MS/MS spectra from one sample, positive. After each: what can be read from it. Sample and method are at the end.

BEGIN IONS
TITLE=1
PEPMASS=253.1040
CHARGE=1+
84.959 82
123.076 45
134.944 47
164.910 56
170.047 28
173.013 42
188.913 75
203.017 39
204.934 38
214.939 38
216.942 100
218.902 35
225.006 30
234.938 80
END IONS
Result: No annotation. RT 7.3 min.

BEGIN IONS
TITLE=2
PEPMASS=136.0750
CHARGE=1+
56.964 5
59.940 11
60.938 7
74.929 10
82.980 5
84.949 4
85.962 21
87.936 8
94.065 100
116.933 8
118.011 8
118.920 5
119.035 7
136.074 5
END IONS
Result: The ion is C8H10NO+. Estimated probability 0.95. RT 7.8 min.
Peaks: 94.065: C6H8N+ (loss of C2H2O) | 136.074: C8H10NO+ precursor

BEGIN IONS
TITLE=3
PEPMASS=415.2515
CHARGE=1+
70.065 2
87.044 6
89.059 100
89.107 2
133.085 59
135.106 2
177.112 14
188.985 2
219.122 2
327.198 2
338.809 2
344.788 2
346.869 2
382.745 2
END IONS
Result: Tentative: Nonaethylene glycol (C18H38O10, [M+H]+), OCCOCCOCCOCCOCCOCCOCCOCCOCCO, or a close isomer. (Organic oxygen compounds / Organooxygen compounds). RT 7.9 min.
Peaks: 87.044: C4H7O2+ | 89.059: C4H9O2+ | 133.085: C6H13O3+ | 177.112: C8H17O4+ | 219.122: C10H19O5+ | 327.198: C14H31O8+ (loss of C4H8O2)

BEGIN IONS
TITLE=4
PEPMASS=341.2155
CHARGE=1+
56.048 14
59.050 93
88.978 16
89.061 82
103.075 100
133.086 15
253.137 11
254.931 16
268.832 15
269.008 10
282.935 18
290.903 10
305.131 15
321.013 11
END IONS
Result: C15H33O8+; most likely C15H32O8 as [M+H]+. No structure assigned. Estimated probability 0.94. RT 8.1 min.
Peaks: 59.050: C3H7O+ | 89.061: C4H9O2+ | 103.075: C5H11O2+ | 133.086: C6H13O3+
Candidates for C15H32O8 [M+H]+, with the chance of each: COCCOCCOCCOCCOCCOCCOCCO 49% | COCCOCCOCCOCOCCOCCOCCOC 4% | other 47%

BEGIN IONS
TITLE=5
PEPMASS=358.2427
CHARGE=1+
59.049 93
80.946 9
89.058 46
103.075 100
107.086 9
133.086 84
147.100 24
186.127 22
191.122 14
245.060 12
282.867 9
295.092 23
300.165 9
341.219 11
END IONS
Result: The ion is C15H36NO8+. Estimated probability 1.00. RT 8.2 min.
Peaks: 59.049: C3H7O+ | 89.058: C4H9O2+ | 103.075: C5H11O2+ | 133.086: C6H13O3+ | 186.127: C13H16N+ | 300.165: C11H26NO8+ (loss of C4H10)

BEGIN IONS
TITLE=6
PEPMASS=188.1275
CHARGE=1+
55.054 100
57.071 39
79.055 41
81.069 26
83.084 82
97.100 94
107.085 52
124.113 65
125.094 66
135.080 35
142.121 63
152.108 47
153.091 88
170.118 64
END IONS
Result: C9H18NO3+; most likely C9H17NO3 as [M+H]+. No structure assigned. Estimated probability 0.89. RT 8.5 min.
Peaks: 55.054: C4H7+ | 57.071: C4H9+ | 79.055: C6H7+ | 81.069: C6H9+ | 97.100: C7H13+ (loss of C2H5NO3) | 107.085: C8H11+ (loss of CH7NO3) | 124.113: C8H14N+ (loss of CH2O2 + H2O) | 125.094: C8H13O+ (loss of CH5NO2) | 135.080: C9H11O+ (loss of 2 H2O + NH3) | 142.121: C8H16NO+ (loss of CH2O2) | 153.091: C9H13O2+ (loss of H2O + NH3) | 170.118: C9H16NO2+ (loss of H2O)

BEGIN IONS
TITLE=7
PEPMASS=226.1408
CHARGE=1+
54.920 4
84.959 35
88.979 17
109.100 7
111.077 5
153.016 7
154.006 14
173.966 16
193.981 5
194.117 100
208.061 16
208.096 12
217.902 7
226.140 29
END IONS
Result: Unknown. RT 8.5 min.

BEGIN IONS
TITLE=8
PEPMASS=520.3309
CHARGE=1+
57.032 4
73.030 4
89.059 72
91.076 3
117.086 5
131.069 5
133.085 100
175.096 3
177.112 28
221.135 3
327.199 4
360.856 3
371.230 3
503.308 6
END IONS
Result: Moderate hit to undecaethylene glycol, OCCOCCOCCOCCOCCOCCOCCOCCOCCOCCOCCO; C22H46O12 as [M+NH4]+. The formula is firmer than the structure. RT 8.7 min.
Peaks: 89.059: C4H9O2+ | 131.069: C6H11O3+ | 133.085: C6H13O3+ | 175.096: C8H15O4+ | 177.112: C8H17O4+ | 503.308: C22H47O12+ (loss of NH3)

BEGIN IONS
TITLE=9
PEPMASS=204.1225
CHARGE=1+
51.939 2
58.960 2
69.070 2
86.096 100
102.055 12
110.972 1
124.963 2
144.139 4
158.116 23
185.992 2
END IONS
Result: The ion is C9H18NO4+. Class: Carboxylic acids and derivatives. Estimated probability 1.00. RT 8.9 min.
Peaks: 86.096: C5H12N+ | 102.055: C4H8NO2+

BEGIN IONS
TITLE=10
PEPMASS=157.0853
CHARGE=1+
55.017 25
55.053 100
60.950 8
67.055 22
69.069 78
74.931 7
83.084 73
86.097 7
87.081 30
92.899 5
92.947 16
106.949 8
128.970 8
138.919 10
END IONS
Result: The ion is C8H13O3+. Estimated probability 1.00. RT 9.1 min.
Peaks: 55.017: C3H3O+ | 55.053: C4H7+ | 67.055: C5H7+ (loss of C3H6O3) | 69.069: C5H9+ (loss of C3H4O3) | 83.084: C6H11+ (loss of C2H2O3)

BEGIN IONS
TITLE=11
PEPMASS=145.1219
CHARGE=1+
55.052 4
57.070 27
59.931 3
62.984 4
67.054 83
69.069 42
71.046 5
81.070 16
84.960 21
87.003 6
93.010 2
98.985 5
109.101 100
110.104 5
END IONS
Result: C8H17O2+; most likely C8H16O2 as [M+H]+. No structure assigned. Estimated probability 0.93. RT 9.5 min.
Peaks: 57.070: C4H9+ (loss of C4H8O2) | 67.054: C5H7+ (loss of C3H10O2) | 69.069: C5H9+ (loss of C3H8O2) | 81.070: C6H9+ (loss of C2H8O2) | 109.101: C8H13+ (loss of 2 H2O)

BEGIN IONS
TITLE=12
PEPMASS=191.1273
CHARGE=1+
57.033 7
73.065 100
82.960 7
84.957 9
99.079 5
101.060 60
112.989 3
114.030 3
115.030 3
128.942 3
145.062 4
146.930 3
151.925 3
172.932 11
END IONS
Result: C9H19O4+; most likely C9H18O4 as [M+H]+. No structure assigned. Estimated probability 0.95. RT 9.9 min.
Peaks: 57.033: C3H5O+ | 73.065: C4H9O+ | 99.079: C6H11O+ (loss of C3H8O3) | 101.060: C5H9O2+ (loss of C4H10O2)
Candidates for C9H18O4 [M+H]+, with the chance of each: 1-(1-methoxypropan-2-yloxy)propan-2-yl acetate, COCC(C)OCC(C)OC(C)=O 43% | 2-(1-methoxypropan-2-yloxy)propyl acetate, COCC(C)OC(C)COC(C)=O 6% | 2-(2-methoxypropoxy)propyl acetate, COC(C)COC(C)COC(C)=O 4% | other 47%

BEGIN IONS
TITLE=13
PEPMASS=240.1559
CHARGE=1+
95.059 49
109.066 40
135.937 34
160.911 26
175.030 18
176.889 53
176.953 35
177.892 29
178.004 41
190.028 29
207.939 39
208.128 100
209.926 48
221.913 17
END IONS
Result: Not annotated. RT 10.1 min.

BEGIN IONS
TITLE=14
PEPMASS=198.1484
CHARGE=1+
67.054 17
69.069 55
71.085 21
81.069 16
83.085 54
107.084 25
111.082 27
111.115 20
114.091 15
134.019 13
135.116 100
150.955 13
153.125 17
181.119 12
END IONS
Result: The ion is C11H20NO2+. Estimated probability 0.98. RT 11.3 min.
Peaks: 67.054: C5H7+ | 69.069: C5H9+ | 71.085: C5H11+ | 81.069: C6H9+ | 83.085: C6H11+ | 107.084: C8H11+ (loss of C3H9NO2) | 111.115: C8H15+ (loss of C3H5NO2) | 114.091: C6H12NO+ (loss of C5H8O) | 135.116: C10H15+ (loss of CH5NO2)

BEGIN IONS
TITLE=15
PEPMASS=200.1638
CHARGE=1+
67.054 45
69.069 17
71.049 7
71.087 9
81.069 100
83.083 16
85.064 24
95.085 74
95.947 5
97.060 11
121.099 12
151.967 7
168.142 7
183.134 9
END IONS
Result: The ion is C11H22NO2+. Estimated probability 0.99. RT 11.4 min.
Peaks: 67.054: C5H7+ | 69.069: C5H9+ | 71.049: C4H7O+ | 81.069: C6H9+ | 85.064: C5H9O+ | 95.085: C7H11+

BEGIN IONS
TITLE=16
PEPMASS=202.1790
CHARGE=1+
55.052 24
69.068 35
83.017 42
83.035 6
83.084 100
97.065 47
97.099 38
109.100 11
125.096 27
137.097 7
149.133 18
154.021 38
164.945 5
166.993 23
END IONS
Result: The ion is C11H24NO2+. Estimated probability 0.97. RT 11.6 min.
Peaks: 83.084: C6H11+ | 97.065: C6H9O+ | 109.100: C8H13+ (loss of C3H11NO2) | 125.096: C8H13O+ (loss of C3H11NO) | 149.133: C11H17+ (loss of 2 H2O + NH3)

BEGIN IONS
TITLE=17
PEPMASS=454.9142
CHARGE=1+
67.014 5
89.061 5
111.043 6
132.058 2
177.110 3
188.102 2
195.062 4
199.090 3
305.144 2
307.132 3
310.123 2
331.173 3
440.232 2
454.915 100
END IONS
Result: No annotation. RT 11.8 min.

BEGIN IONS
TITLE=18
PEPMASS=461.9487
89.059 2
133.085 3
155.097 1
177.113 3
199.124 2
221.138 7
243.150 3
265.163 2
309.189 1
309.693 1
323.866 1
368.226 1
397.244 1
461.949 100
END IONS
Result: No confident match or formula. RT 12.0 min.

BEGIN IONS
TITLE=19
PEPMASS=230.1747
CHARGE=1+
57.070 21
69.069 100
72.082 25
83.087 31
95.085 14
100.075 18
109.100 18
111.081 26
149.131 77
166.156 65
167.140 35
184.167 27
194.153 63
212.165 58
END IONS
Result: C12H24NO3+; most likely C12H23NO3 as [M+H]+. No structure assigned. Class: Fatty Acyls. Estimated probability 0.96. RT 12.3 min.
Peaks: 57.070: C4H9+ | 69.069: C5H9+ | 95.085: C7H11+ | 100.075: C5H10NO+ | 109.100: C8H13+ | 111.081: C7H11O+ | 149.131: C11H17+ (loss of CH7NO3) | 194.153: C12H20NO+ (loss of 2 H2O) | 212.165: C12H22NO2+ (loss of H2O)
Candidates for C12H23NO3 [M+H]+, with the chance of each: 12-amino-12-oxododecanoic acid, NC(=O)CCCCCCCCCCC(=O)O (in silico) 20% | other 80%

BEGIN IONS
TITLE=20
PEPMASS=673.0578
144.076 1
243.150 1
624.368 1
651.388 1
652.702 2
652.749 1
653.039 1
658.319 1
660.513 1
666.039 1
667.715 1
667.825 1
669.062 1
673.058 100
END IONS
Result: No annotation. RT 12.8 min.

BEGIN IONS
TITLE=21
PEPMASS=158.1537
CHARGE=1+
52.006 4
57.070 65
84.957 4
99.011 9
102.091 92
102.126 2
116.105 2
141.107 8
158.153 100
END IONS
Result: C9H20NO+; most likely C9H19NO as [M+H]+. No structure assigned. Estimated probability 0.96. RT 13.0 min.
Peaks: 57.070: C4H9+ | 102.091: C5H12NO+ (loss of C4H8) | 158.153: C9H20NO+ precursor

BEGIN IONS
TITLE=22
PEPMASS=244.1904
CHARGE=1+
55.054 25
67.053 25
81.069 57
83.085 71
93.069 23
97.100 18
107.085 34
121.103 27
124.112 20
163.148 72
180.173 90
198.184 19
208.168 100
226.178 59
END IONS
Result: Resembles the [M+H]+ spectrum of Brassylic acid (O=C(O)CCCCCCCCCCCC(=O)O, m/z 245.1747); the precursor differs by +HN -O. Likely C13H25NO3, observed as [M+H]+. Most simply O replaced by NH (such as acid to amide), position undetermined. Treat the relationship as a lead only. RT 13.2 min.
Peaks: 55.054: C4H7+ | 67.053: C5H7+ | 81.069: C6H9+ | 83.085: C6H11+ | 93.069: C7H9+ | 97.100: C7H13+ | 107.085: C8H11+ | 124.112: C8H14N+ | 163.148: C12H19+ (loss of CH7NO3) | 180.173: C12H22N+ (loss of CH2O2 + H2O) | 198.184: C12H24NO+ (loss of CH2O2) | 208.168: C13H22NO+ (loss of 2 H2O) | 226.178: C13H24NO2+ (loss of H2O)

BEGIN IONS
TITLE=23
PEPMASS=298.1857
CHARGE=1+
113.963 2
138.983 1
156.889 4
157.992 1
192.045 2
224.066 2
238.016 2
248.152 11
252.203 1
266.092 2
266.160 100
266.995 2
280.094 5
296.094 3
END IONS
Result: Not annotated. RT 13.2 min.

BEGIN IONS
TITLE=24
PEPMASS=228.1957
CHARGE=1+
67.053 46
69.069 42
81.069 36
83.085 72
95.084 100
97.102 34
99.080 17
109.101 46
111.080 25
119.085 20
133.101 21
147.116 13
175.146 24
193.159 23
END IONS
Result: The ion is C13H26NO2+. Estimated probability 1.00. RT 13.3 min.
Peaks: 67.053: C5H7+ | 69.069: C5H9+ | 81.069: C6H9+ | 83.085: C6H11+ | 95.084: C7H11+ | 97.102: C7H13+ | 99.080: C6H11O+ | 109.101: C8H13+ | 111.080: C7H11O+ | 119.085: C9H11+ | 133.101: C10H13+ (loss of C3H13NO2) | 147.116: C11H15+ (loss of C2H11NO2) | 193.159: C13H21O+ (loss of H2O + NH3)

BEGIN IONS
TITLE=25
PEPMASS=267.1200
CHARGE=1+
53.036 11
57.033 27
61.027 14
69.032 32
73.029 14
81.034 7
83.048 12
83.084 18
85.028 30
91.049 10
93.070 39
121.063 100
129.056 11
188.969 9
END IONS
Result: The ion is C14H19O5+. Estimated probability 1.00. RT 13.3 min.
Peaks: 57.033: C3H5O+ | 61.027: C2H5O2+ | 69.032: C4H5O+ | 73.029: C3H5O2+ | 81.034: C5H5O+ | 83.048: C5H7O+ | 85.028: C4H5O2+ | 93.070: C7H9+ | 121.063: C8H9O+
Candidates for C14H20O6 [M+H-H2O]+, with the chance of each: Cc1ccc(C2OC(CO)C(O)C(C(O)CO)O2)cc1 6% | Cc1ccc(C2OCC(O)C(C(O)C(O)CO)O2)cc1 6% | other 88%

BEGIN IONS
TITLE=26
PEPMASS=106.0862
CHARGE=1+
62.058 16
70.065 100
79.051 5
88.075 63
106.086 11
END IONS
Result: C4H11NO2, seen as [M+H]+; assigned to Diethanolamine, OCCNCCO. Class: Organonitrogen compounds. Estimated probability 0.94. RT 13.7 min.
Peaks: 70.065: C4H8N+ (loss of 2 H2O) | 88.075: C4H10NO+ (loss of H2O) | 106.086: C4H12NO2+ precursor
Candidates for C4H11NO2 [M+H]+, with the chance of each: Diethanolamine, OCCNCCO 94% | other 6%

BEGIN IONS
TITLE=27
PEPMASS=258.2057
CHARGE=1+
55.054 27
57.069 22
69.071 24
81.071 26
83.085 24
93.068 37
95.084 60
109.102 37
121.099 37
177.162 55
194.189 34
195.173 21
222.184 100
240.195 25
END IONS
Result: The ion is C14H28NO3+. Estimated probability 1.00. RT 14.0 min.
Peaks: 55.054: C4H7+ | 57.069: C4H9+ | 69.071: C5H9+ | 81.071: C6H9+ | 83.085: C6H11+ | 95.084: C7H11+ | 109.102: C8H13+ | 177.162: C13H21+ (loss of CH7NO3) | 194.189: C13H24N+ (loss of CH2O2 + H2O) | 195.173: C13H23O+ (loss of CH5NO2) | 222.184: C14H24NO+ (loss of 2 H2O) | 240.195: C14H26NO2+ (loss of H2O)

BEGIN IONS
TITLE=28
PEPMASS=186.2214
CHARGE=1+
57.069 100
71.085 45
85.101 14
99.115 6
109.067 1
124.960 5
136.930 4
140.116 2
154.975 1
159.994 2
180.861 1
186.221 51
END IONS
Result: The ion is C12H28N+. Class: Organonitrogen compounds. Estimated probability 1.00. RT 14.0 min.
Peaks: 57.069: C4H9+ | 71.085: C5H11+ | 85.101: C6H13+ | 99.115: C7H15+ (loss of C5H13N) | 186.221: C12H28N+ precursor

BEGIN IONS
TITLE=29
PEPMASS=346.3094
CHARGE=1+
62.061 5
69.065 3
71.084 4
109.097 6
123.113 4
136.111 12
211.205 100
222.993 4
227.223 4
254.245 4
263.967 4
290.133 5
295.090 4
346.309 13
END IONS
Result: C23H40NO+; most likely C23H40NO as [M]+. No structure assigned. Class: Benzene and substituted derivatives. Estimated probability 0.94. RT 14.4 min.
Peaks: 62.061: C2H8NO+ | 71.084: C5H11+ | 136.111: C9H14N+ | 211.205: C14H27O+ | 346.309: C23H40NO+ precursor
Candidates for C23H40NO [M]+, with the chance of each: CCCCCCCCCCC(=O)CCC[N+](C)(C)Cc1ccccc1 (in silico) 17% | other 83%

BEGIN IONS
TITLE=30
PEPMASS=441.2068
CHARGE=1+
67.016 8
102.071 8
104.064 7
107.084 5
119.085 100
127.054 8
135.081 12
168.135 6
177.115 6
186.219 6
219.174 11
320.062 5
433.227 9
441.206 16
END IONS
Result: Formula only (level 4): ion C19H30FN6O3S+; adduct uncertain. RT 14.4 min.
Peaks: 102.071: C5H9FN+ | 107.084: C8H11+ | 135.081: C6H12FO2+ | 441.206: C19H30FN6O3S+ precursor

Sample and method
Organism: Mus musculus
Mass spectrometer: 6545 Q-TOF LC/MS
Preparation in this study: BALF extracted with chloroform-methanol-water (1:3:1); Agilent 6545 Q-TOF, Poroshell 120 SB-C18 reversed-phase column, positive ESI mode, MS1 threshold 1E4, MS2 1E3.
Latitude and longitude as deposited: 40.00 N, 83.02 W
Extract: chloroform-methanol-water (1:3:1)
Treatment: no ARDS, untreated
Health: healthy
Material: bronchoalveolar lavage fluid
Study: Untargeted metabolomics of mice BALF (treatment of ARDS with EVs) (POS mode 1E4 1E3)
Keywords: BALF, Mouse, ARDS, lung inflammation, Extracellular vesicles
Repository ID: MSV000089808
